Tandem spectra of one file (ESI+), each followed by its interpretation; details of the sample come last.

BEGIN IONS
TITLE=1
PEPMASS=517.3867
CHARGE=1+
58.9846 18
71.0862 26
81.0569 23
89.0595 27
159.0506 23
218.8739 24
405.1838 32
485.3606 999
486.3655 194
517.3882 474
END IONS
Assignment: C30H54NaO5+; most likely C30H54O5 as [M+Na]+. No structure assigned. tR 536 s.
Peak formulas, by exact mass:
  485.3606: C29H50NaO4+ (loss of CH4O)
  517.3882: C30H54NaO5+ (precursor)

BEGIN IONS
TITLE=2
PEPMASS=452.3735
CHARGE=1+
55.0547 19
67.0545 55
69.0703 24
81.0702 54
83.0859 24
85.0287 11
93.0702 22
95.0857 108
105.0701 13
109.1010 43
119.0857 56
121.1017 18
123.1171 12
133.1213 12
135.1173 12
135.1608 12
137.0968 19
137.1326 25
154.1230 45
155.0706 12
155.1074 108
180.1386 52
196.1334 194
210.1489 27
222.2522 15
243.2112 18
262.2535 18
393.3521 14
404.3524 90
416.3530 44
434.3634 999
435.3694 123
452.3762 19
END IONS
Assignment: The ion is C27H50NO4+. tR 537 s.
Peak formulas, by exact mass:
  67.0545: C5H7+
  81.0702: C6H9+
  95.0857: C7H11+
  109.1010: C8H13+
  119.0857: C9H11+
  154.1230: C9H16NO+
  155.1074: C9H15O2+
  180.1386: C11H18NO+
  196.1334: C11H18NO2+
  404.3524: C26H46NO2+ (loss of CH4O2)
  416.3530: C27H46NO2+ (loss of 2 H2O)
  434.3634: C27H48NO3+ (loss of H2O)
  452.3762: C27H50NO4+ (precursor)

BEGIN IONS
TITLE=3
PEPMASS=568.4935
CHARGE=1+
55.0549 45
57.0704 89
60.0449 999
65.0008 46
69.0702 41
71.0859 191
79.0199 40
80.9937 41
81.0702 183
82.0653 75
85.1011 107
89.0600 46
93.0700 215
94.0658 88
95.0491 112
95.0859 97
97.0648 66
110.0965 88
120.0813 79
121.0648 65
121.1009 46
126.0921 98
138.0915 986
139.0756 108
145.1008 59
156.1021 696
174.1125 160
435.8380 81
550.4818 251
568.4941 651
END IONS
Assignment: Best formula C34H65NO5 as [M+H]+; not identified further. tR 552 s.
Peak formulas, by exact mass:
  55.0549: C4H7+
  57.0704: C4H9+
  60.0449: C2H6NO+
  69.0702: C5H9+
  71.0859: C5H11+
  81.0702: C6H9+
  82.0653: C5H8N+
  85.1011: C6H13+
  93.0700: C7H9+
  94.0658: C6H8N+
  95.0491: C6H7O+
  95.0859: C7H11+
  97.0648: C6H9O+
  110.0965: C7H12N+
  120.0813: C8H10N+
  121.0648: C8H9O+
  126.0921: C7H12NO+
  138.0915: C8H12NO+
  139.0756: C8H11O2+
  145.1008: C11H13+
  156.1021: C8H14NO2+
  174.1125: C8H16NO3+
  550.4818: C34H64NO4+ (loss of H2O)
  568.4941: C34H66NO5+ (precursor)

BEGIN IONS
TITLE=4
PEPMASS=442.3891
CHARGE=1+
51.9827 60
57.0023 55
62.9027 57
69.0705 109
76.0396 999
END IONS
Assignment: The ion is C26H52NO4+. Likely class: Carboxylic acids and derivatives. tR 562 s.
Peak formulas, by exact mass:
  69.0705: C5H9+
  76.0396: C2H6NO2+

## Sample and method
Source: Homo sapiens
Acquired on: Q Exactive
Preparation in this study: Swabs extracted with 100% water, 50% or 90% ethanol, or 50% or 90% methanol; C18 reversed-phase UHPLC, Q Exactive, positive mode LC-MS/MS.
Material: feces
Method: C18 RP-UHPLC Q Exactive positive
Extract: 90% ethanol
Swab type: S3
Study: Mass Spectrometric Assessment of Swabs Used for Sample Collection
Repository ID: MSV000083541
